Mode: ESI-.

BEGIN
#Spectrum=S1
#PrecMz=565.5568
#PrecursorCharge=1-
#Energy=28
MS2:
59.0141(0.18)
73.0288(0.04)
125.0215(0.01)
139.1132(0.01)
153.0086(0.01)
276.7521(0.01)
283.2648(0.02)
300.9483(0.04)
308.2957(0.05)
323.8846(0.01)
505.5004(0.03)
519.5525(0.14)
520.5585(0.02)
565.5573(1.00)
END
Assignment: The ion is C37H73O3-. It comes off at 550 s.
Assigned peaks: 59.0141: C2H3O2- | 73.0288: C3H5O2- | 139.1132: C9H15O- | 283.2648: C18H35O2- | 505.5004: C34H65O2- (C3H8O lost) | 519.5525: C36H71O- (CH2O2 lost) | 565.5573: precursor

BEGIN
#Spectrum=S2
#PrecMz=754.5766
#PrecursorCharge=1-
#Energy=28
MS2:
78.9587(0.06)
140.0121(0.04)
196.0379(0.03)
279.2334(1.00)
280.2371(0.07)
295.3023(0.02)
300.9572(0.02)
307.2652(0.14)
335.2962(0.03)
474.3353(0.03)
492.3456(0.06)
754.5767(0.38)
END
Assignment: Likely formula C43H82NO7P ([M-H]-, ion C43H81NO7P-). Likely class: Glycerophospholipids. It comes off at 550 s.
Assigned peaks: 78.9587: O3P- | 279.2334: C18H31O2- | 307.2652: C20H35O2- | 492.3456: C25H51NO6P- | 754.5767: precursor

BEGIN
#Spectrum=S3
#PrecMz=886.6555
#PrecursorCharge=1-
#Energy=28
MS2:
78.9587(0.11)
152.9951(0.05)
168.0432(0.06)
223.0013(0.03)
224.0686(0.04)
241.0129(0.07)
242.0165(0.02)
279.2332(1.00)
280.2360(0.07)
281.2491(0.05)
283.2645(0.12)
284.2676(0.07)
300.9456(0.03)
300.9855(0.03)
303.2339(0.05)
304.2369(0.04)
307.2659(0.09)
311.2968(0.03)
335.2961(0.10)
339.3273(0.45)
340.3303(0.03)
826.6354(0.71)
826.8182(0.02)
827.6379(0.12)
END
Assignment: Lipid: PC 18:2_22:0 (C48H92NO8P, [M+HCOO]-). Chain lengths come from the fragments; sn-positions and double-bond positions are open. It comes off at 551 s.
Assigned peaks: 78.9587: O3P- | 168.0432: C4H11NO4P- | 241.0129: C6H10O8P- | 279.2332: C18H31O2- | 281.2491: C18H33O2- | 283.2645: C18H35O2- | 303.2339: C20H31O2- | 307.2659: C20H35O2- | 335.2961: C22H39O2- | 339.3273: C22H43O2- | 826.6354: C47H89NO8P- (C2H4O2 lost)

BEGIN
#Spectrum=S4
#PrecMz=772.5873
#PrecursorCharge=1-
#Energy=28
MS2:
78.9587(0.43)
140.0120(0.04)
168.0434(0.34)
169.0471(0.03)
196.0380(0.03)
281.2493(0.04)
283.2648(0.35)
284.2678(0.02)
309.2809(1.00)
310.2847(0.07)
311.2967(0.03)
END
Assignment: Fragments are those of a phosphatidylethanolamine. Mass fits PE 18:0_20:1, C43H84NO8P, as [M-H]-. Chain lengths come from the fragments; sn-positions and double-bond positions are open. It comes off at 551 s.
Assigned peaks: 78.9587: O3P- | 140.0120: C2H7NO4P- | 168.0434: C4H11NO4P- | 283.2648: C18H35O2- | 309.2809: C20H37O2-

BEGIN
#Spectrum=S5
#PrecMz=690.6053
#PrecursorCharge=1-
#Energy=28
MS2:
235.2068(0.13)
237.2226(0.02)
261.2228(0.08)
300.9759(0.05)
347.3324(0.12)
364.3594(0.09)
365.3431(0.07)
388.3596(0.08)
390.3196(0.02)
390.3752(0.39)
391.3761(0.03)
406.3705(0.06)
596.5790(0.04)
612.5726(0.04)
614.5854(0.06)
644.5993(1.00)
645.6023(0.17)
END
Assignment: The ion is C43H80NO5-. It comes off at 551 s.
Assigned peaks: 235.2068: C16H27O- | 261.2228: C18H29O- | 347.3324: C24H43O- | 364.3594: C24H46NO- | 365.3431: C24H45O2- | 388.3596: C26H46NO- | 390.3752: C26H48NO- | 406.3705: C26H48NO2- | 612.5726: C41H74NO2- (C2H6O3 lost) | 644.5993: C42H78NO3- (CH2O2 lost)

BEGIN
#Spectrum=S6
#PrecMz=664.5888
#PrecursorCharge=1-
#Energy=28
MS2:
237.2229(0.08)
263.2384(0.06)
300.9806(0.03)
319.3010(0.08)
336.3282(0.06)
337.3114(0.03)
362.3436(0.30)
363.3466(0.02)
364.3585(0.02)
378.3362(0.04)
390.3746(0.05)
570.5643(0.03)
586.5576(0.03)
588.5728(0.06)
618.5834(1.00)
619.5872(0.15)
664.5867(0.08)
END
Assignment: The ion is C41H78NO5-. Likely class: Sphingolipids. It comes off at 552 s.
Assigned peaks: 237.2229: C16H29O- | 263.2384: C18H31O- | 319.3010: C22H39O- | 336.3282: C22H42NO- | 362.3436: C24H44NO- | 390.3746: C26H48NO- | 588.5728: C39H74NO2- (C2H4O3 lost) | 618.5834: C40H76NO3- (CH2O2 lost) | 664.5867: precursor

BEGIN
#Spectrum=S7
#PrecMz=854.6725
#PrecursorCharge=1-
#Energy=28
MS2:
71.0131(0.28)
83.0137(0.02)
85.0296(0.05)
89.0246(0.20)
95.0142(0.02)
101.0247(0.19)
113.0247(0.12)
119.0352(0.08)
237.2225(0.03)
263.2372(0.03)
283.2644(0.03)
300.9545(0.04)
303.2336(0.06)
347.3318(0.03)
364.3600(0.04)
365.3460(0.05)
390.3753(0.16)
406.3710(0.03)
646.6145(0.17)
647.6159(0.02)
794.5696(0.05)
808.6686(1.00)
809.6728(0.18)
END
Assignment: The ion is C49H92NO10-. It comes off at 552 s.
Assigned peaks: 71.0131: C3H3O2- | 85.0296: C4H5O2- | 89.0246: C3H5O3- | 101.0247: C4H5O3- | 113.0247: C5H5O3- | 119.0352: C4H7O4- | 303.2336: C20H31O2- | 390.3753: C26H48NO- | 646.6145: C42H80NO3- | 808.6686: C48H90NO8- (CH2O2 lost)

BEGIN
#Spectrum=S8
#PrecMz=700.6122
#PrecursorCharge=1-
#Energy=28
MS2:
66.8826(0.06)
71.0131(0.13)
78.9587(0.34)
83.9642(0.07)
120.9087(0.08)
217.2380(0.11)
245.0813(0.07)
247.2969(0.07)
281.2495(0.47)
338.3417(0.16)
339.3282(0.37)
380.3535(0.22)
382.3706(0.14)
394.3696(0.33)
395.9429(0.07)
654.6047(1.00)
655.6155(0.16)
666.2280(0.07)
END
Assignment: The ion is C41H82NO7-. Likely class: Sphingolipids. It comes off at 552 s.
Assigned peaks: 71.0131: C3H3O2- | 281.2495: C18H33O2- | 339.3282: C22H43O2- | 380.3535: C24H46NO2- | 382.3706: C24H48NO2- | 394.3696: C25H48NO2- | 654.6047: C40H80NO5- (CH2O2 lost)

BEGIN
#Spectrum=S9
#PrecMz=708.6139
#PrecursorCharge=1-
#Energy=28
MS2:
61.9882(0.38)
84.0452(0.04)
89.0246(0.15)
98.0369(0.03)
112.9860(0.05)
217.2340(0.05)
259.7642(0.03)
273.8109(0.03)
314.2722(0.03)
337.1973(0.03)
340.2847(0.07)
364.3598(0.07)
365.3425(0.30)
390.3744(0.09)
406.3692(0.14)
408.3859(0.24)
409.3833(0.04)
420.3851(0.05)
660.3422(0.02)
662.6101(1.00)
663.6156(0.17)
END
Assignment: The ion is C43H82NO6-. Likely class: Sphingolipids. It comes off at 554 s.
Assigned peaks: 89.0246: C3H5O3- | 364.3598: C24H46NO- | 365.3425: C24H45O2- | 390.3744: C26H48NO- | 406.3692: C26H48NO2- | 408.3859: C26H50NO2- | 420.3851: C27H50NO2- | 662.6101: C42H80NO4- (CH2O2 lost)

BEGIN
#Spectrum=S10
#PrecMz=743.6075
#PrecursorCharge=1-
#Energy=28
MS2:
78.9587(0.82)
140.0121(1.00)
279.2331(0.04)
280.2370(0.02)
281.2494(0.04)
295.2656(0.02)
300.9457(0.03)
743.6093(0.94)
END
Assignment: Likely formula C42H85N2O6P ([M-H]-, ion C42H84N2O6P-). Likely class: Organic phosphoric acids and derivatives. It comes off at 554 s.
Assigned peaks: 78.9587: O3P- | 140.0121: C2H7NO4P- | 281.2494: C18H33O2- | 743.6093: precursor

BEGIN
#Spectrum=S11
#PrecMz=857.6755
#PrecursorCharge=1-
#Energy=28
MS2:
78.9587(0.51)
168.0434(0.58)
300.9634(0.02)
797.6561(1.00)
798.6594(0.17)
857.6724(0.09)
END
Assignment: Fragments are those of a sphingomyelin. Mass fits SM 42:2;O2, C47H93N2O6P, as [M+HCOO]-. It comes off at 555 s.
Assigned peaks: 78.9587: O3P- | 168.0434: C4H11NO4P- | 797.6561: C46H90N2O6P- (C2H4O2 lost) | 857.6724: precursor

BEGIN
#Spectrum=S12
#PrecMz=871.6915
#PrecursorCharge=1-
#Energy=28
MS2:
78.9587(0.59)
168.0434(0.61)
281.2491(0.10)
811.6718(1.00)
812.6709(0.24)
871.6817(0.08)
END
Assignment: SM 43:2;O2, C48H95N2O6P, [M+HCOO]-; sphingomyelin by its class-specific fragments. It comes off at 555 s.
Assigned peaks: 78.9587: O3P- | 168.0434: C4H11NO4P- | 281.2491: C18H33O2- | 811.6718: C47H92N2O6P- (C2H4O2 lost)

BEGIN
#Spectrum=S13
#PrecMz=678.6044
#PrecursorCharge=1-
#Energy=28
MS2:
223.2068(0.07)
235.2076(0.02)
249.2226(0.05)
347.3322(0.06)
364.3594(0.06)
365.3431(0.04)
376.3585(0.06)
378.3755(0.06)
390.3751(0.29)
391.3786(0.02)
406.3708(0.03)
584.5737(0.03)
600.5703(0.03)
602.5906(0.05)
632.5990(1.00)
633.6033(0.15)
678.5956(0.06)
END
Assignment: The ion is C42H80NO5-. Likely class: Sphingolipids. It comes off at 557 s.
Assigned peaks: 223.2068: C15H27O- | 249.2226: C17H29O- | 347.3322: C24H43O- | 364.3594: C24H46NO- | 376.3585: C25H46NO- | 378.3755: C25H48NO- | 390.3751: C26H48NO- | 602.5906: C40H76NO2- (C2H4O3 lost) | 632.5990: C41H78NO3- (CH2O2 lost)

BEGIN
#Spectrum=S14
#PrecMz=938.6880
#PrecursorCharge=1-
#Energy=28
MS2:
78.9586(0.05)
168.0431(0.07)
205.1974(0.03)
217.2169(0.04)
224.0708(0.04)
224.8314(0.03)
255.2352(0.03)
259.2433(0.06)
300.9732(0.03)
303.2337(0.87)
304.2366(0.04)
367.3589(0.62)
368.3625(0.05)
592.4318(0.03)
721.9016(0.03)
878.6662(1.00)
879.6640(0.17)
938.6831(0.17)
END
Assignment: PC 20:4_24:0, C52H96NO8P, [M+HCOO]-; phosphatidylcholine by its class-specific fragments. Chain lengths come from the fragments; sn-positions and double-bond positions are open. It comes off at 558 s.
Assigned peaks: 78.9586: O3P- | 168.0431: C4H11NO4P- | 217.2169: C13H29O2- | 259.2433: C19H31- | 303.2337: C20H31O2- | 367.3589: C24H47O2- | 878.6662: C51H93NO8P- (C2H4O2 lost) | 938.6831: precursor

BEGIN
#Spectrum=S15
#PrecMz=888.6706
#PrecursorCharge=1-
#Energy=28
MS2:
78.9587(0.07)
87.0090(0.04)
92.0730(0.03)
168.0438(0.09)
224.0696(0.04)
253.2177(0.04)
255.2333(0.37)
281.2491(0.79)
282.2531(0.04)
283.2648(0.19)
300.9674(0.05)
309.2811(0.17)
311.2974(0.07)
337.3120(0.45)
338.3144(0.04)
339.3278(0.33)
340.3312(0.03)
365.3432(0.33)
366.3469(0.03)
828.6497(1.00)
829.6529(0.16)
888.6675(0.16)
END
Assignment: PC 40:1, C48H94NO8P, [M+HCOO]-; phosphatidylcholine by its class-specific fragments. It comes off at 559 s.
Assigned peaks: 78.9587: O3P- | 168.0438: C4H11NO4P- | 224.0696: C7H15NO5P- | 255.2333: C16H31O2- | 281.2491: C18H33O2- | 283.2648: C18H35O2- | 309.2811: C20H37O2- | 337.3120: C22H41O2- | 339.3278: C22H43O2- | 365.3432: C24H45O2- | 828.6497: C47H91NO8P- (C2H4O2 lost) | 888.6675: precursor

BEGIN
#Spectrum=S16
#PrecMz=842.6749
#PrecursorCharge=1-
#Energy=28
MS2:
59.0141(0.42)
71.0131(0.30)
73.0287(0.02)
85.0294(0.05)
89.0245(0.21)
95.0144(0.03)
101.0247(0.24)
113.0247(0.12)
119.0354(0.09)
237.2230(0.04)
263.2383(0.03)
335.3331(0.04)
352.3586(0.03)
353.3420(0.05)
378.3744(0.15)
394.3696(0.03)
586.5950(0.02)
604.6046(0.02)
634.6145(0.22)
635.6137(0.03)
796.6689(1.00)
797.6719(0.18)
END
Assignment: The ion is C48H92NO10-. It comes off at 559 s.
Assigned peaks: 59.0141: C2H3O2- | 71.0131: C3H3O2- | 85.0294: C4H5O2- | 89.0245: C3H5O3- | 101.0247: C4H5O3- | 113.0247: C5H5O3- | 119.0354: C4H7O4- | 237.2230: C16H29O- | 353.3420: C23H45O2- | 378.3744: C25H48NO- | 634.6145: C41H80NO3- | 796.6689: C47H90NO8- (CH2O2 lost)

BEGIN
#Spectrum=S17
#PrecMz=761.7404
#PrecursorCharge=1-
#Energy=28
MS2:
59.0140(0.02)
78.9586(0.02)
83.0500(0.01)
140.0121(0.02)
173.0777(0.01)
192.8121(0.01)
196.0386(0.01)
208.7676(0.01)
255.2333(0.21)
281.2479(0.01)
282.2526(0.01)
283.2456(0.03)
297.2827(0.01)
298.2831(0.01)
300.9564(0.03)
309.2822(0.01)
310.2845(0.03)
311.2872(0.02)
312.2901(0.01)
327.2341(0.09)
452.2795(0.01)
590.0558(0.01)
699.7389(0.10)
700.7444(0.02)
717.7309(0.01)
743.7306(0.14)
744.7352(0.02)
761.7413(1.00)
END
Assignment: Likely formula C50H98O4 ([M-H]-, ion C50H97O4-). Likely class: Fatty Acyls. It comes off at 559 s.
Assigned peaks: 59.0140: C2H3O2- | 83.0500: C5H7O- | 255.2333: C16H31O2- | 699.7389: C49H95O- (CH2O3 lost) | 743.7306: C50H95O3- (H2O lost) | 761.7413: precursor

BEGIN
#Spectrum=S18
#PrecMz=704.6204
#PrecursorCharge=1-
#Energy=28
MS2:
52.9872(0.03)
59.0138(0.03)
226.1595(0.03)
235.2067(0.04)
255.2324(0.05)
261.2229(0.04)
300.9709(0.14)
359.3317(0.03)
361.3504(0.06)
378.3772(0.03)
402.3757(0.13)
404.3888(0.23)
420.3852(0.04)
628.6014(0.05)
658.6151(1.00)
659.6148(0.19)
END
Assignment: The ion is C44H82NO5-. Likely class: Sphingolipids. It comes off at 559 s.
Assigned peaks: 255.2324: C16H31O2- | 261.2229: C18H29O- | 402.3757: C27H48NO- | 420.3852: C27H50NO2- | 658.6151: C43H80NO3- (CH2O2 lost)

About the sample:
Source: Mus musculus
MS platform: Thermo Q Exactive HF hybrid Orbitrap
Preparation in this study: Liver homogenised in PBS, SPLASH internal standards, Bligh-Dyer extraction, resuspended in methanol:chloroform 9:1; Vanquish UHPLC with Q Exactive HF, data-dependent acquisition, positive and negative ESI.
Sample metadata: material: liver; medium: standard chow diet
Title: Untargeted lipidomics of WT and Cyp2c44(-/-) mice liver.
